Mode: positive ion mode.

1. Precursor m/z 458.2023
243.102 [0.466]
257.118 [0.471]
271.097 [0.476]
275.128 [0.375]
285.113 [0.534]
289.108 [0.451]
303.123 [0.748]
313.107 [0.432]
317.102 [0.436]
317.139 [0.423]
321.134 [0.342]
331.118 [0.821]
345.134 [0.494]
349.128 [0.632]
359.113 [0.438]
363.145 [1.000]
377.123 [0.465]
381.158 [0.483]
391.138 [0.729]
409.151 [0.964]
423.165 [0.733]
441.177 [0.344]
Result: C21H32NO10+; most likely C21H28O10 as [M+NH4]+. No structure assigned. Estimated probability 0.97. tR 411 s.
Peak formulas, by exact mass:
441.177 C21H29O10+ (NH3 lost)
423.165 C21H27O9+ (H2O + NH3 lost)
409.151 C20H25O9+ (CH7NO lost)
391.138 C20H23O8+ (CH9NO2 lost)
377.123 C19H21O8+ (C2H11NO2 lost)
363.145 C19H23O7+ (C2H9NO3 lost)
359.113 C19H19O7+ (C2H13NO3 lost)
349.128 C18H21O7+
345.134 C19H21O6+
331.118 C18H19O6+
321.134 C17H21O6+
317.139 C18H21O5+
313.107 C18H17O5+
275.128 C16H19O4+
243.102 C15H15O3+

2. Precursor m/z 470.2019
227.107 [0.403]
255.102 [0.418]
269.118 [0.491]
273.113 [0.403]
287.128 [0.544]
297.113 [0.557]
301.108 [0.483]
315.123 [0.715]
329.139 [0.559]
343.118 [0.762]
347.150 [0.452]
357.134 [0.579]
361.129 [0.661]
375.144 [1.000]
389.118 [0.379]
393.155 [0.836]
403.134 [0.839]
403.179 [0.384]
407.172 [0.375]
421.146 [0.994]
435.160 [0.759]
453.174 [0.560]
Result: C22H32NO10+; most likely C22H28O10 as [M+NH4]+. No structure assigned. Estimated probability 0.96. tR 421 s.
Peak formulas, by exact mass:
407.172 C21H27O8+ (CH5NO2 lost)
393.155 C20H25O8+ (C2H7NO2 lost)
375.144 C20H23O7+ (C2H9NO3 lost)
361.129 C19H21O7+
357.134 C20H21O6+
347.150 C19H23O6+
343.118 C19H19O6+
329.139 C19H21O5+
287.128 C17H19O4+
273.113 C16H17O4+
255.102 C16H15O3+
227.107 C15H15O2+

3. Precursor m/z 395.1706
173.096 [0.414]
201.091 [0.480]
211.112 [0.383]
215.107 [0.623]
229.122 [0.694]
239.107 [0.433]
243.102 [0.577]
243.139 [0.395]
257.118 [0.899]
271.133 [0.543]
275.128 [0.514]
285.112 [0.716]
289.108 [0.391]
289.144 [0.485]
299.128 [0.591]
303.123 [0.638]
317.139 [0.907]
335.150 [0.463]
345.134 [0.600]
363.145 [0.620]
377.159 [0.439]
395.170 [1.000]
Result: Ion formula C20H27O8+; adduct and structure open. Estimated probability 1.00. tR 418 s.
Peak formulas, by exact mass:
395.170 precursor
377.159 C20H25O7+ (H2O lost)
363.145 C19H23O7+ (CH4O lost)
345.134 C19H21O6+ (CH6O2 lost)
335.150 C18H23O6+ (C2H4O2 lost)
317.139 C18H21O5+ (C2H6O3 lost)
303.123 C17H19O5+ (C3H8O3 lost)
299.128 C18H19O4+ (C2H8O4 lost)
289.144 C17H21O4+
289.108 C16H17O5+
285.112 C17H17O4+
275.128 C16H19O4+
271.133 C17H19O3+
257.118 C16H17O3+
243.139 C16H19O2+
243.102 C15H15O3+
229.122 C15H17O2+
215.107 C14H15O2+
211.112 C15H15O+
201.091 C13H13O2+
173.096 C12H13O+

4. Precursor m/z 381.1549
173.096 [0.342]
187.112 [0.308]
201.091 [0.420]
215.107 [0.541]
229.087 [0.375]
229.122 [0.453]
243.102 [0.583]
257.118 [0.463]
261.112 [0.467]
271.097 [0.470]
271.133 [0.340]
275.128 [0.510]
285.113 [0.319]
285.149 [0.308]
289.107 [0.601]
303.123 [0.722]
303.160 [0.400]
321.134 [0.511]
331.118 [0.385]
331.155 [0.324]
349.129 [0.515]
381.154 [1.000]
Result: Ion formula C19H25O8+; adduct and structure open. Estimated probability 1.00. tR 411 s.
Peak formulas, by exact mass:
381.154 precursor
349.129 C18H21O7+ (CH4O lost)
331.118 C18H19O6+ (CH6O2 lost)
321.134 C17H21O6+ (C2H4O2 lost)
303.160 C18H23O4+ (CH2O4 lost)
303.123 C17H19O5+ (C2H6O3 lost)
289.107 C16H17O5+ (C3H8O3 lost)
285.149 C18H21O3+ (CH4O5 lost)
285.113 C17H17O4+ (C2H8O4 lost)
275.128 C16H19O4+
271.133 C17H19O3+
271.097 C16H15O4+
261.112 C15H17O4+
257.118 C16H17O3+
243.102 C15H15O3+
229.122 C15H17O2+
229.087 C14H13O3+
215.107 C14H15O2+
201.091 C13H13O2+
187.112 C13H15O+
173.096 C12H13O+

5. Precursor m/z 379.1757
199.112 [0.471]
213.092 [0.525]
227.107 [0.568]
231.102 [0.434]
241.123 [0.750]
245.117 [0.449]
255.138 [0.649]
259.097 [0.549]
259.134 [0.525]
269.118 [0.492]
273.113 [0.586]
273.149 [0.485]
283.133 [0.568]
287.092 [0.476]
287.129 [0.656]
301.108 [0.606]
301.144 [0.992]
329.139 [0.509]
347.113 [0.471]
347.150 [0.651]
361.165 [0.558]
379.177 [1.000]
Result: Ion formula C20H27O7+; adduct and structure open. Estimated probability 1.00. tR 408 s.
Peak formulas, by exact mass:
379.177 precursor
361.165 C20H25O6+ (H2O lost)
347.150 C19H23O6+ (CH4O lost)
329.139 C19H21O5+ (CH6O2 lost)
301.144 C18H21O4+ (C2H6O3 lost)
301.108 C17H17O5+ (C3H10O2 lost)
287.129 C17H19O4+ (C3H8O3 lost)
283.133 C18H19O3+ (C2H8O4 lost)
273.149 C17H21O3+
273.113 C16H17O4+
269.118 C17H17O3+
259.134 C16H19O3+
259.097 C15H15O4+
255.138 C17H19O2+
245.117 C15H17O3+
241.123 C16H17O2+
231.102 C14H15O3+
227.107 C15H15O2+
213.092 C14H13O2+
199.112 C14H15O+

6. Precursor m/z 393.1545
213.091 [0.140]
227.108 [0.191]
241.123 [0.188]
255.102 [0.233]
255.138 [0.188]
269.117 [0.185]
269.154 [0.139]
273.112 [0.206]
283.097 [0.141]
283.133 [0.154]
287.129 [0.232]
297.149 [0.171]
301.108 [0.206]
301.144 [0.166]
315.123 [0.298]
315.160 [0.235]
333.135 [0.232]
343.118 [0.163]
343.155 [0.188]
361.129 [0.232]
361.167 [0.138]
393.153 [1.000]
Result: Ion formula C20H25O8+; adduct and structure open. Estimated probability 0.97. tR 420 s.
Peak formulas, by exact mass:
393.153 precursor
361.129 C19H21O7+ (CH4O lost)
343.118 C19H19O6+ (CH6O2 lost)
333.135 C18H21O6+ (C2H4O2 lost)
315.160 C19H23O4+ (CH2O4 lost)
315.123 C18H19O5+ (C2H6O3 lost)
301.144 C18H21O4+ (C2H4O4 lost)
301.108 C17H17O5+ (C3H8O3 lost)
297.149 C19H21O3+ (CH4O5 lost)
287.129 C17H19O4+
283.133 C18H19O3+
283.097 C17H15O4+
273.112 C16H17O4+
269.154 C18H21O2+
269.117 C17H17O3+
255.138 C17H19O2+
255.102 C16H15O3+
241.123 C16H17O2+
227.108 C15H15O2+
213.091 C14H13O2+

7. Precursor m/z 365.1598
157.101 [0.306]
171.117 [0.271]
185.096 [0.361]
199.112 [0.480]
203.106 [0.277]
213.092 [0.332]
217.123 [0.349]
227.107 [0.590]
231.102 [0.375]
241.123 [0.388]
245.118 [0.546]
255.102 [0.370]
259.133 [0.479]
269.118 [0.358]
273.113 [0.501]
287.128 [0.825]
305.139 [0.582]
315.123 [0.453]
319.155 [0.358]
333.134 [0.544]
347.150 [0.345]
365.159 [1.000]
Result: Ion formula C19H25O7+; adduct and structure open. Estimated probability 1.00. tR 425 s.
Peak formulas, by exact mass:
365.159 precursor
347.150 C19H23O6+ (H2O lost)
333.134 C18H21O6+ (CH4O lost)
319.155 C18H23O5+ (CH2O2 lost)
315.123 C18H19O5+ (CH6O2 lost)
305.139 C17H21O5+ (C2H4O2 lost)
287.128 C17H19O4+ (C2H6O3 lost)
273.113 C16H17O4+ (C3H8O3 lost)
269.118 C17H17O3+ (C2H8O4 lost)
259.133 C16H19O3+
255.102 C16H15O3+
245.118 C15H17O3+
241.123 C16H17O2+
231.102 C14H15O3+
227.107 C15H15O2+
217.123 C14H17O2+
213.092 C14H13O2+
203.106 C13H15O2+
199.112 C14H15O+
185.096 C13H13O+
171.117 C13H15+
157.101 C12H13+

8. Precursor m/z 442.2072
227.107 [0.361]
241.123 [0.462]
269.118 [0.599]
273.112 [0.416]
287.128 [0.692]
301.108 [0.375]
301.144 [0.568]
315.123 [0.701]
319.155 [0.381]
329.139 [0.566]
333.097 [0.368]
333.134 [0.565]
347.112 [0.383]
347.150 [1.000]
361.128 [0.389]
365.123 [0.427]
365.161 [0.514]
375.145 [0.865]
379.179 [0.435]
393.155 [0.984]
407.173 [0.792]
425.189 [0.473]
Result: C21H32NO9+; most likely C21H28O9 as [M+NH4]+. No structure assigned. Estimated probability 0.98. tR 413 s.
Peak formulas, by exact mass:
393.155 C20H25O8+ (CH7NO lost)
375.145 C20H23O7+ (CH9NO2 lost)
365.161 C19H25O7+ (C2H7NO2 lost)
365.123 C18H21O8+ (C3H11NO lost)
361.128 C19H21O7+ (C2H11NO2 lost)
347.150 C19H23O6+ (C2H9NO3 lost)
347.112 C18H19O7+ (C3H13NO2 lost)
333.134 C18H21O6+
329.139 C19H21O5+
319.155 C18H23O5+
315.123 C18H19O5+
301.144 C18H21O4+
241.123 C16H17O2+
227.107 C15H15O2+

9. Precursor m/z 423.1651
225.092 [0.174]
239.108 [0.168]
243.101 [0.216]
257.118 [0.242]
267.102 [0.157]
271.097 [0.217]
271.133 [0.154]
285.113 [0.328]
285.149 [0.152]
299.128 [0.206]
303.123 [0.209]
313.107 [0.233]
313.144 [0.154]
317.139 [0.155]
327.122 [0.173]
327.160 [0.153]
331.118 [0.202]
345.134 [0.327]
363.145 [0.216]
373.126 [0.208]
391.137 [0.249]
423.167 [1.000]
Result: C21H27O9+; most likely C21H26O9 as [M+H]+. No structure assigned. Estimated probability 0.90. tR 413 s.
Peak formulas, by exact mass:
423.167 precursor
363.145 C19H23O7+ (C2H4O2 lost)
345.134 C19H21O6+ (C2H6O3 lost)
331.118 C18H19O6+ (C3H8O3 lost)
327.160 C20H23O4+ (CH4O5 lost)
327.122 C19H19O5+ (C2H8O4 lost)
317.139 C18H21O5+
313.144 C19H21O4+
313.107 C18H17O5+
303.123 C17H19O5+
299.128 C18H19O4+
285.149 C18H21O3+
285.113 C17H17O4+
271.133 C17H19O3+
271.097 C16H15O4+
257.118 C16H17O3+
243.101 C15H15O3+
239.108 C16H15O2+

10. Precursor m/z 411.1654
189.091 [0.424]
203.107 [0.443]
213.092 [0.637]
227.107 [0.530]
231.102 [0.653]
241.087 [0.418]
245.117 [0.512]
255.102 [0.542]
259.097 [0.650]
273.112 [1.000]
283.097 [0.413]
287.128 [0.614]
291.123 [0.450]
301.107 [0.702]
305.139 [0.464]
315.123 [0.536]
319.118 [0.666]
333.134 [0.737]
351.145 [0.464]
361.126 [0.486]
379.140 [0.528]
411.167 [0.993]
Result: C20H27O9+; most likely C20H26O9 as [M+H]+. No structure assigned. Estimated probability 0.92. tR 417 s.
Peak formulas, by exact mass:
411.167 precursor
379.140 C19H23O8+ (CH4O lost)
351.145 C18H23O7+ (C2H4O2 lost)
333.134 C18H21O6+ (C2H6O3 lost)
319.118 C17H19O6+ (C3H8O3 lost)
315.123 C18H19O5+ (C2H8O4 lost)
305.139 C17H21O5+
301.107 C17H17O5+
291.123 C16H19O5+
287.128 C17H19O4+
283.097 C17H15O4+
273.112 C16H17O4+
259.097 C15H15O4+
245.117 C15H17O3+
231.102 C14H15O3+
227.107 C15H15O2+
213.092 C14H13O2+
203.107 C13H15O2+
189.091 C12H13O2+

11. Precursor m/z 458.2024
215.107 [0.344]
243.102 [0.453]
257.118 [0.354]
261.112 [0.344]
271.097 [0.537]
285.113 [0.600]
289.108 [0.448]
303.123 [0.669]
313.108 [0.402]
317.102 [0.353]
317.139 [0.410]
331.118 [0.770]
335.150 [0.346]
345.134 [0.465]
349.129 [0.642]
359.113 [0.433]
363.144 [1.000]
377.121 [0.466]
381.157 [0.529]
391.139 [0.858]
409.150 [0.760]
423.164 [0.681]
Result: C21H32NO10+; most likely C21H28O10 as [M+NH4]+. No structure assigned. Estimated probability 0.96. tR 417 s.
Peak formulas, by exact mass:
409.150 C20H25O9+ (CH7NO lost)
391.139 C20H23O8+ (CH9NO2 lost)
363.144 C19H23O7+ (C2H9NO3 lost)
359.113 C19H19O7+ (C2H13NO3 lost)
349.129 C18H21O7+
345.134 C19H21O6+
335.150 C18H23O6+
331.118 C18H19O6+
317.139 C18H21O5+
313.108 C18H17O5+
261.112 C15H17O4+
243.102 C15H15O3+
215.107 C14H15O2+

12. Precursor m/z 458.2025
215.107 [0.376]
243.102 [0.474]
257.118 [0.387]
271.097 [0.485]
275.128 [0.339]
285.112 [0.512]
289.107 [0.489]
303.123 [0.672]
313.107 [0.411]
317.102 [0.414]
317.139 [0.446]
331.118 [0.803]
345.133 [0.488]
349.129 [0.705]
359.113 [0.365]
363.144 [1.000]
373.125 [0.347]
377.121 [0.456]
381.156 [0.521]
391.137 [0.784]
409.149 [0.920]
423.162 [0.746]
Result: C21H32NO10+; most likely C21H28O10 as [M+NH4]+. No structure assigned. Estimated probability 0.96. tR 423 s.
Peak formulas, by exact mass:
409.149 C20H25O9+ (CH7NO lost)
381.156 C19H25O8+ (C2H7NO2 lost)
363.144 C19H23O7+ (C2H9NO3 lost)
359.113 C19H19O7+ (C2H13NO3 lost)
349.129 C18H21O7+
345.133 C19H21O6+
331.118 C18H19O6+
317.139 C18H21O5+
313.107 C18H17O5+
275.128 C16H19O4+
243.102 C15H15O3+
215.107 C14H15O2+

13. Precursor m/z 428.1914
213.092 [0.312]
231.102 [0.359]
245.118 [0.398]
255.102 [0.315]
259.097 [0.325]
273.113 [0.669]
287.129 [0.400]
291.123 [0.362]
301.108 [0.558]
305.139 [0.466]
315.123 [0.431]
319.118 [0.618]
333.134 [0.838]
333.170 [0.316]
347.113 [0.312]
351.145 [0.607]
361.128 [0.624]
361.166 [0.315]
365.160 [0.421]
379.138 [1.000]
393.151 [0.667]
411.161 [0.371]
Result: C20H30NO9+; most likely C20H26O9 as [M+NH4]+. No structure assigned. Estimated probability 0.98. tR 416 s.
Peak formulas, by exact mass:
379.138 C19H23O8+ (CH7NO lost)
365.160 C19H25O7+ (CH5NO2 lost)
361.128 C19H21O7+ (CH9NO2 lost)
351.145 C18H23O7+ (C2H7NO2 lost)
347.113 C18H19O7+ (C2H11NO2 lost)
333.170 C19H25O5+ (CH5NO4 lost)
333.134 C18H21O6+ (C2H9NO3 lost)
319.118 C17H19O6+
315.123 C18H19O5+
305.139 C17H21O5+
301.108 C17H17O5+
291.123 C16H19O5+
287.129 C17H19O4+
245.118 C15H17O3+
231.102 C14H15O3+
213.092 C14H13O2+

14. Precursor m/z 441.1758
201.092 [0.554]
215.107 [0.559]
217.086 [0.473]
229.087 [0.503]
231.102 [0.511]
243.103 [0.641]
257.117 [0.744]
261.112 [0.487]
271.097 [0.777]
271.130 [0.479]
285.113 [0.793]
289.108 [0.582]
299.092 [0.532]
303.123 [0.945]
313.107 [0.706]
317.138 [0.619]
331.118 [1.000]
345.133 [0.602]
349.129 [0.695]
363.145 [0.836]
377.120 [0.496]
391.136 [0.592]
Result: Unassigned. tR 415 s.

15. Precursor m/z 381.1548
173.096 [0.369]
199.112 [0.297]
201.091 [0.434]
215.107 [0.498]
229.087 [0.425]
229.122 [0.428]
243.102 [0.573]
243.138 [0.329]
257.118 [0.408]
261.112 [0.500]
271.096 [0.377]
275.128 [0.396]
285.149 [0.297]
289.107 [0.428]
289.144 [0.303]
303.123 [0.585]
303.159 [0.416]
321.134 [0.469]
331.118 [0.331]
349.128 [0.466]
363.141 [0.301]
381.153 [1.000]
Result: Ion formula C19H25O8+; adduct and structure open. Estimated probability 1.00. tR 422 s.
Peak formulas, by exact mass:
381.153 precursor
349.128 C18H21O7+ (CH4O lost)
331.118 C18H19O6+ (CH6O2 lost)
321.134 C17H21O6+ (C2H4O2 lost)
303.159 C18H23O4+ (CH2O4 lost)
303.123 C17H19O5+ (C2H6O3 lost)
289.144 C17H21O4+ (C2H4O4 lost)
289.107 C16H17O5+ (C3H8O3 lost)
285.149 C18H21O3+ (CH4O5 lost)
275.128 C16H19O4+
271.096 C16H15O4+
261.112 C15H17O4+
257.118 C16H17O3+
243.138 C16H19O2+
243.102 C15H15O3+
229.122 C15H17O2+
229.087 C14H13O3+
215.107 C14H15O2+
201.091 C13H13O2+
199.112 C14H15O+
173.096 C12H13O+

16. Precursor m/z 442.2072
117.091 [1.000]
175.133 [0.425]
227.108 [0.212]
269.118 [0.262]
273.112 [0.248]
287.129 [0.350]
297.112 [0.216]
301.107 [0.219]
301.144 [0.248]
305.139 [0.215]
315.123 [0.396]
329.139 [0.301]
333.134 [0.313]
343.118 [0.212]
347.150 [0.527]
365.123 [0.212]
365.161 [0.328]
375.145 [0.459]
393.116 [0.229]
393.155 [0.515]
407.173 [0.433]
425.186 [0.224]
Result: C21H32NO9+; most likely C21H28O9 as [M+NH4]+. No structure assigned. Estimated probability 0.94. tR 419 s.
Peak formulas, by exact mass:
393.155 C20H25O8+ (CH7NO lost)
375.145 C20H23O7+ (CH9NO2 lost)
365.161 C19H25O7+ (C2H7NO2 lost)
365.123 C18H21O8+ (C3H11NO lost)
347.150 C19H23O6+ (C2H9NO3 lost)
343.118 C19H19O6+ (C2H13NO3 lost)
333.134 C18H21O6+
329.139 C19H21O5+
315.123 C18H19O5+
305.139 C17H21O5+
301.144 C18H21O4+
297.112 C18H17O4+
227.108 C15H15O2+
175.133 C9H19O3+
117.091 C6H13O2+

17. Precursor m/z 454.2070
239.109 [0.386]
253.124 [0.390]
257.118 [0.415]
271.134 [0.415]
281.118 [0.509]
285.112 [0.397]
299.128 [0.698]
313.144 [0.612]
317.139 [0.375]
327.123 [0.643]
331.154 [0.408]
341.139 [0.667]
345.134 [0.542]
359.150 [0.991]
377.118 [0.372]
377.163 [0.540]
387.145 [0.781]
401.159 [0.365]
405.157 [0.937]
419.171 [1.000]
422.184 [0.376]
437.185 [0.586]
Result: C22H32NO9+; most likely C22H28O9 as [M+NH4]+. No structure assigned. Estimated probability 0.96. tR 415 s.
Peak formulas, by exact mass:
419.171 C22H27O8+ (H2O + NH3 lost)
401.159 C22H25O7+ (2 H2O + NH3 lost)
387.145 C21H23O7+ (CH9NO2 lost)
359.150 C20H23O6+ (C2H9NO3 lost)
345.134 C19H21O6+
341.139 C20H21O5+
331.154 C19H23O5+
327.123 C19H19O5+
317.139 C18H21O5+
313.144 C19H21O4+
271.134 C17H19O3+
257.118 C16H17O3+

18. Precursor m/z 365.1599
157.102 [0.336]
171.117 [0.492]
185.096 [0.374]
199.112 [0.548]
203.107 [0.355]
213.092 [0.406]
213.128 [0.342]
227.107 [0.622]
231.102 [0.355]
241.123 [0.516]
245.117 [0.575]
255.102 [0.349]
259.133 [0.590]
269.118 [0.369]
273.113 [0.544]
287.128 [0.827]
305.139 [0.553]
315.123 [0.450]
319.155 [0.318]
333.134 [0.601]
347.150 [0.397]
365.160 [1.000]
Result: Ion formula C19H25O7+; adduct and structure open. Estimated probability 1.00. tR 411 s.
Peak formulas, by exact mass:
365.160 precursor
347.150 C19H23O6+ (H2O lost)
333.134 C18H21O6+ (CH4O lost)
319.155 C18H23O5+ (CH2O2 lost)
315.123 C18H19O5+ (CH6O2 lost)
305.139 C17H21O5+ (C2H4O2 lost)
287.128 C17H19O4+ (C2H6O3 lost)
273.113 C16H17O4+ (C3H8O3 lost)
269.118 C17H17O3+ (C2H8O4 lost)
259.133 C16H19O3+
255.102 C16H15O3+
245.117 C15H17O3+
241.123 C16H17O2+
231.102 C14H15O3+
227.107 C15H15O2+
213.128 C15H17O+
213.092 C14H13O2+
203.107 C13H15O2+
199.112 C14H15O+
185.096 C13H13O+
171.117 C13H15+
157.102 C12H13+

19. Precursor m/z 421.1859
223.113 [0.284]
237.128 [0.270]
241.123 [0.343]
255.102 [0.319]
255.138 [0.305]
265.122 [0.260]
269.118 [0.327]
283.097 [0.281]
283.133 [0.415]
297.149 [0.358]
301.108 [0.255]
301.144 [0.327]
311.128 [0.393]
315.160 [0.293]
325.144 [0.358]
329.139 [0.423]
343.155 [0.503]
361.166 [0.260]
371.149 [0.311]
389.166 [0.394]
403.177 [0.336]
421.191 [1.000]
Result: C22H29O8+; most likely C22H28O8 as [M+H]+. No structure assigned. Estimated probability 0.88. tR 423 s.
Peak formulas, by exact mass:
421.191 precursor
403.177 C22H27O7+ (H2O lost)
371.149 C21H23O6+ (CH6O2 lost)
361.166 C20H25O6+ (C2H4O2 lost)
343.155 C20H23O5+ (C2H6O3 lost)
329.139 C19H21O5+ (C3H8O3 lost)
325.144 C20H21O4+ (C2H8O4 lost)
315.160 C19H23O4+
311.128 C19H19O4+
301.144 C18H21O4+
301.108 C17H17O5+
297.149 C19H21O3+
283.133 C18H19O3+
269.118 C17H17O3+
255.138 C17H19O2+
255.102 C16H15O3+
241.123 C16H17O2+
237.128 C17H17O+
223.113 C16H15O+

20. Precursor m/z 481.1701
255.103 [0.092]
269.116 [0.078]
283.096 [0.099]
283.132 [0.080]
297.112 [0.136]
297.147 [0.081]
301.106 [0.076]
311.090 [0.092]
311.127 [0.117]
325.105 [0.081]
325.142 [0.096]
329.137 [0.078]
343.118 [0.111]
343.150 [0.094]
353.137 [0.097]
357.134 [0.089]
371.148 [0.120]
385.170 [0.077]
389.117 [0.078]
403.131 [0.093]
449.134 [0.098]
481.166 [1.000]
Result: Not annotated. tR 410 s.

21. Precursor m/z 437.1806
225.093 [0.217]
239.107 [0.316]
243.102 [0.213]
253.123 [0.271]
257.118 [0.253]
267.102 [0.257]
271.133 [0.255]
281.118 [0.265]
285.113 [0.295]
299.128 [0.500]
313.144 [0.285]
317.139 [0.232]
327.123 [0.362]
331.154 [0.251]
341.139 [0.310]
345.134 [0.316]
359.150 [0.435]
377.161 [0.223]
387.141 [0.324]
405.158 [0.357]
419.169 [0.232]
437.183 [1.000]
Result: Ion formula C22H29O9+; adduct and structure open. Estimated probability 0.99. tR 426 s.
Peak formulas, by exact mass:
437.183 precursor
377.161 C20H25O7+ (C2H4O2 lost)
359.150 C20H23O6+ (C2H6O3 lost)
345.134 C19H21O6+ (C3H8O3 lost)
341.139 C20H21O5+ (C2H8O4 lost)
331.154 C19H23O5+
327.123 C19H19O5+
317.139 C18H21O5+
313.144 C19H21O4+
299.128 C18H19O4+
285.113 C17H17O4+
271.133 C17H19O3+
257.118 C16H17O3+
253.123 C17H17O2+
243.102 C15H15O3+
239.107 C16H15O2+

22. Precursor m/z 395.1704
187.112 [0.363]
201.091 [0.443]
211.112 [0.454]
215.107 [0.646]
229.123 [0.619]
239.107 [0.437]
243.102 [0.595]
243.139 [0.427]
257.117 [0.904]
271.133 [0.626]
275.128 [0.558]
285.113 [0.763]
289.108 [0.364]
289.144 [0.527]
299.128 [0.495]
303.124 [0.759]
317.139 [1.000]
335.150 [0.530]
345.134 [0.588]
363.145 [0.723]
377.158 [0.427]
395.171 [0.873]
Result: Ion formula C20H27O8+; adduct and structure open. Estimated probability 1.00. tR 424 s.
Peak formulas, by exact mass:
395.171 precursor
363.145 C19H23O7+ (CH4O lost)
345.134 C19H21O6+ (CH6O2 lost)
335.150 C18H23O6+ (C2H4O2 lost)
317.139 C18H21O5+ (C2H6O3 lost)
303.124 C17H19O5+ (C3H8O3 lost)
299.128 C18H19O4+ (C2H8O4 lost)
289.144 C17H21O4+
289.108 C16H17O5+
285.113 C17H17O4+
275.128 C16H19O4+
271.133 C17H19O3+
257.117 C16H17O3+
243.139 C16H19O2+
243.102 C15H15O3+
229.123 C15H17O2+
215.107 C14H15O2+
211.112 C15H15O+
201.091 C13H13O2+
187.112 C13H15O+

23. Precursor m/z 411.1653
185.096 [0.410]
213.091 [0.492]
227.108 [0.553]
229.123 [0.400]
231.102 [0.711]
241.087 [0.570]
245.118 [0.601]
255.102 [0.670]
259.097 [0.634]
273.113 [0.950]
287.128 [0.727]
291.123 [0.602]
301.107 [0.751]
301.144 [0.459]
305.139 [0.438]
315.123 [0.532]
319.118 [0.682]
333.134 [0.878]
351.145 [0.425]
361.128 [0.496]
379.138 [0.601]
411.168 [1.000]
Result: C20H27O9+; most likely C20H26O9 as [M+H]+. No structure assigned. Estimated probability 0.92. tR 411 s.
Peak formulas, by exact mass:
411.168 precursor
361.128 C19H21O7+ (CH6O2 lost)
351.145 C18H23O7+ (C2H4O2 lost)
333.134 C18H21O6+ (C2H6O3 lost)
319.118 C17H19O6+ (C3H8O3 lost)
315.123 C18H19O5+ (C2H8O4 lost)
305.139 C17H21O5+
301.144 C18H21O4+
301.107 C17H17O5+
291.123 C16H19O5+
287.128 C17H19O4+
273.113 C16H17O4+
259.097 C15H15O4+
245.118 C15H17O3+
231.102 C14H15O3+
229.123 C15H17O2+
227.108 C15H15O2+
213.091 C14H13O2+
185.096 C13H13O+

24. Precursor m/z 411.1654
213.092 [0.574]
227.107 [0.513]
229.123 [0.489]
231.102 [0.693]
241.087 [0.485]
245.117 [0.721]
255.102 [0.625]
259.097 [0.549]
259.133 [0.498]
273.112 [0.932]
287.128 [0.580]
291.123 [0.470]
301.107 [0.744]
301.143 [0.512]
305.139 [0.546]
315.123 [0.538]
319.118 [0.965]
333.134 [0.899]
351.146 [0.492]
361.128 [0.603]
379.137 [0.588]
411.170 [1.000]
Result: Unknown. tR 423 s.

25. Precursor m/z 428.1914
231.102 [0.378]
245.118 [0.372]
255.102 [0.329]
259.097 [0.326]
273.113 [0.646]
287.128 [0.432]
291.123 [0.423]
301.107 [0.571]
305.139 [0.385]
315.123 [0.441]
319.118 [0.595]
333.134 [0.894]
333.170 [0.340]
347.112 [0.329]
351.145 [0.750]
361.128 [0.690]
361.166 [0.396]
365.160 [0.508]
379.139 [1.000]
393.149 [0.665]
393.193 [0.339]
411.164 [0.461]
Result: C20H30NO9+; most likely C20H26O9 as [M+NH4]+. No structure assigned. Estimated probability 0.98. tR 422 s.
Peak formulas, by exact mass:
411.164 C20H27O9+ (NH3 lost)
379.139 C19H23O8+ (CH7NO lost)
365.160 C19H25O7+ (CH5NO2 lost)
361.128 C19H21O7+ (CH9NO2 lost)
351.145 C18H23O7+ (C2H7NO2 lost)
347.112 C18H19O7+ (C2H11NO2 lost)
333.170 C19H25O5+ (CH5NO4 lost)
333.134 C18H21O6+ (C2H9NO3 lost)
319.118 C17H19O6+
315.123 C18H19O5+
305.139 C17H21O5+
301.107 C17H17O5+
291.123 C16H19O5+
287.128 C17H19O4+
245.118 C15H17O3+
231.102 C14H15O3+

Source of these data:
Source given for the study: environmental samples
Mass spectrometer: Q Exactive
Study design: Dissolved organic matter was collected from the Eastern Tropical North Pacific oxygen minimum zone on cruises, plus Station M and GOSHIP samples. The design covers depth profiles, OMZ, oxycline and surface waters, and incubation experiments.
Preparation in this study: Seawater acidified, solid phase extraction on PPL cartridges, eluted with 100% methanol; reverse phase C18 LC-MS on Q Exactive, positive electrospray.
Run details: method: C18 reverse phase, Q Exactive, positive ESI; extract: solid phase extraction (PPL), methanol; material: dissolved organic matter from seawater (PPL extract); setting: Station M
Dataset: Lab ETNP 2017 and 2018
